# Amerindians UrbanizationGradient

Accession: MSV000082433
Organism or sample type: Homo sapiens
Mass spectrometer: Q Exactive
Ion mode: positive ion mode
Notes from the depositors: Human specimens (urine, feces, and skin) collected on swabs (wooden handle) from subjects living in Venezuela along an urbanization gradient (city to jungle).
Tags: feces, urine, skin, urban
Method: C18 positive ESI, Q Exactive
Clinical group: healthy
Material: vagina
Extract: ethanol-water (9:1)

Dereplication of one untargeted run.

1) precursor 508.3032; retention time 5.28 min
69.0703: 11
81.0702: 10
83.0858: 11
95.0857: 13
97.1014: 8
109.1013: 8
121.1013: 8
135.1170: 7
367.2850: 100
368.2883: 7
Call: Composition C24H47NO8P+; not identified further. Likely class: Glycerophospholipids. (p = 1.00).
Peak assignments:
367.2850 = C22H39O4+
135.1170 = C10H15+
109.1013 = C8H13+
97.1014 = C7H13+
95.0857 = C7H11+
83.0858 = C6H11+
81.0702 = C6H9+
69.0703 = C5H9+

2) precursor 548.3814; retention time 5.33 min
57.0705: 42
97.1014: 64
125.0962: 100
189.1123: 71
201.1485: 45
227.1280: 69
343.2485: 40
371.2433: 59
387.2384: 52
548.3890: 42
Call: Composition C28H54NO9+; not identified further. Likely class: Fatty Acyls. (p = 1.00).
Peak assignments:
387.2384 = C20H35O7+
371.2433 = C20H35O6+
343.2485 = C19H35O5+
227.1280 = C12H19O4+
201.1485 = C11H21O3+
189.1123 = C9H17O4+
125.0962 = C8H13O+
97.1014 = C7H13+
57.0705 = C4H9+

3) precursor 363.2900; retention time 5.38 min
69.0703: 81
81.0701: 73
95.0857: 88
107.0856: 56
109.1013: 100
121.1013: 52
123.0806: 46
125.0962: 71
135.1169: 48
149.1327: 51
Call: Composition C23H39O3+; not identified further. (p = 0.99).
Peak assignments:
149.1327 = C11H17+
135.1169 = C10H15+
125.0962 = C8H13O+
123.0806 = C8H11O+
109.1013 = C8H13+
107.0856 = C8H11+
95.0857 = C7H11+
81.0701 = C6H9+
69.0703 = C5H9+

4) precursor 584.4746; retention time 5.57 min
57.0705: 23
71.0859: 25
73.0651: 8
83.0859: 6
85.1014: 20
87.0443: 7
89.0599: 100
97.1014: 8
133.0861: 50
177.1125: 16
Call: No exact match. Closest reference: Polidocanol, CCCCCCCCCCCCOCCOCCOCCOCCOCCOCCOCCOCCOCCO ([M+NH4]+ 600.4681), shifted by -15.9949 (-O). Formula C30H62O9, [M+NH4]+. Suggests one oxygen fewer (a deoxy form). The scaffold is a hypothesis.
Peak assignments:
177.1125 = C8H17O4+
97.1014 = C7H13+
89.0599 = C4H9O2+
87.0443 = C4H7O2+
85.1014 = C6H13+
83.0859 = C6H11+
73.0651 = C4H9O+
71.0859 = C5H11+
57.0705 = C4H9+

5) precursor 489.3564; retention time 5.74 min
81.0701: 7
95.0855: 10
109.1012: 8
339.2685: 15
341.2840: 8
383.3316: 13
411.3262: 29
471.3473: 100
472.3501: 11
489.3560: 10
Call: Ion formula probably C30H49O5+. (p = 0.59).
Peak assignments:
489.3560 = C30H49O5+ precursor
471.3473 = C30H47O4+ loss of H2O
411.3262 = C28H43O2+ loss of C2H6O3
383.3316 = C27H43O+
341.2840 = C24H37O+
339.2685 = C24H35O+
109.1012 = C8H13+
95.0855 = C7H11+
81.0701 = C6H9+

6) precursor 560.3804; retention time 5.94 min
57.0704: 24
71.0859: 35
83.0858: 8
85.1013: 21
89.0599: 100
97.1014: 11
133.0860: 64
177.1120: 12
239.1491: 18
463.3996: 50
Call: Likely formula C26H54O9S ([M+NH4]+, ion C26H58NO9S+). Likely class: Organic sulfuric acids and derivatives. (p = 0.98).
Structure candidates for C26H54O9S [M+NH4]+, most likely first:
0.49 CCCCCCCCCCCCCCCCOCCOCCOCCOCCOCCOS(=O)(=O)O
0.51 something else
Peak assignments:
463.3996 = C26H55O6+ loss of H3NO3S
239.1491 = C10H23O6+
177.1120 = C8H17O4+
97.1014 = C7H13+
89.0599 = C4H9O2+
85.1013 = C6H13+
83.0858 = C6H11+
71.0859 = C5H11+
57.0704 = C4H9+

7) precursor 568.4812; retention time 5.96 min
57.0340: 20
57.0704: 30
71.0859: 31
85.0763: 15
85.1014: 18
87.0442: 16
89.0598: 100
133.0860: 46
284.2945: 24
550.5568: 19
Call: Composition C30H66NO8+; not identified further. Likely class: Organooxygen compounds. (p = 1.00).
Peak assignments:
284.2945 = C18H38NO+
87.0442 = C4H7O2+
85.1014 = C6H13+
71.0859 = C5H11+
57.0704 = C4H9+
57.0340 = C3H5O+

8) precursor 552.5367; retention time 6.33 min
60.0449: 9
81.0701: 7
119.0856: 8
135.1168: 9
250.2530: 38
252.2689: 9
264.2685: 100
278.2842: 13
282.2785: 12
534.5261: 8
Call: Cer 35:1;O2, C35H69NO3, [M+H]+; ceramide by its class-specific fragments. Sum composition; the individual chains are not resolved.
Peak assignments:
534.5261 = C35H68NO2+ loss of H2O
282.2785 = C18H36NO+
278.2842 = C19H36N+
264.2685 = C18H34N+
252.2689 = C17H34N+
250.2530 = C17H32N+
135.1168 = C10H15+
119.0856 = C9H11+
81.0701 = C6H9+
60.0449 = C2H6NO+

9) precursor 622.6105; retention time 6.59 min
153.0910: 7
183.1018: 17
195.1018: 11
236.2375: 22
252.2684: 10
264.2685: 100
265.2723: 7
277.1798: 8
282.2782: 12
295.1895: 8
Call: [M+H]+ of Cer 18:1;O2/22:0, C40H79NO3 (rule-based lipid annotation). Double-bond positions are not determined.
Peak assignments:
282.2782 = C18H36NO+
264.2685 = C18H34N+
252.2684 = C17H34N+
236.2375 = C16H30N+
183.1018 = C10H15O3+
153.0910 = C9H13O2+

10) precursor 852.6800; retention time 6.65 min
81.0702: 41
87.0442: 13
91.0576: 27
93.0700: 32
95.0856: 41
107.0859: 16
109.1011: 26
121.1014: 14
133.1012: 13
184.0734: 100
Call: Level 3: PC O-42:4 | C50H94NO7P | [M+H]+.
Peak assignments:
184.0734 = C5H15NO4P+
109.1011 = C8H13+
107.0859 = C8H11+
95.0856 = C7H11+
93.0700 = C7H9+
87.0442 = C4H7O2+
81.0702 = C6H9+

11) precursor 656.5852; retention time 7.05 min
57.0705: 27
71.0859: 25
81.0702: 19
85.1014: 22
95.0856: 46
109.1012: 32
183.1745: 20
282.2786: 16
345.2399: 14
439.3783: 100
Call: Composition C39H78NO6+; not identified further. Likely class: Glycerolipids. (p = 1.00).
Peak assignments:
439.3783 = C27H51O4+
282.2786 = C18H36NO+
183.1745 = C12H23O+
109.1012 = C8H13+
95.0856 = C7H11+
85.1014 = C6H13+
81.0702 = C6H9+
71.0859 = C5H11+
57.0705 = C4H9+

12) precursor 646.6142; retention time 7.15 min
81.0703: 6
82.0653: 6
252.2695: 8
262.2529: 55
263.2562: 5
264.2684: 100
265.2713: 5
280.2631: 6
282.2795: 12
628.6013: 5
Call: Fragments are those of a ceramide. Mass fits Cer 42:3;O2, C42H79NO3, as [M+H]+.
Peak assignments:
628.6013 = C42H78NO2+ loss of H2O
282.2795 = C18H36NO+
280.2631 = C18H34NO+
264.2684 = C18H34N+
262.2529 = C18H32N+
252.2695 = C17H34N+
82.0653 = C5H8N+
81.0703 = C6H9+

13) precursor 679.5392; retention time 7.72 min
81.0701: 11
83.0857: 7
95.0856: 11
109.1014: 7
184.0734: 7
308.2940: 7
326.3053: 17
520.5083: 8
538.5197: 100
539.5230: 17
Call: Composition C36H76N2O7P+; not identified further. Likely class: Organic phosphoric acids and derivatives. (p = 0.93).
Peak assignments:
538.5197 = C34H68NO3+
520.5083 = C34H66NO2+
326.3053 = C20H40NO2+
308.2940 = C20H38NO+
184.0734 = C5H15NO4P+
109.1014 = C8H13+
95.0856 = C7H11+
83.0857 = C6H11+
81.0701 = C6H9+

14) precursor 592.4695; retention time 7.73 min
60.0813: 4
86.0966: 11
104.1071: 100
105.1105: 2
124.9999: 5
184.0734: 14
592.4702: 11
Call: Lipid LPC O-24:1 (C32H66NO6P, [M+H]+); chains and positions are not fixed. (p = 0.95).
Peak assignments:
592.4702 = C32H67NO6P+ precursor
184.0734 = C5H15NO4P+
124.9999 = C2H6O4P+
104.1071 = C5H14NO+
86.0966 = C5H12N+
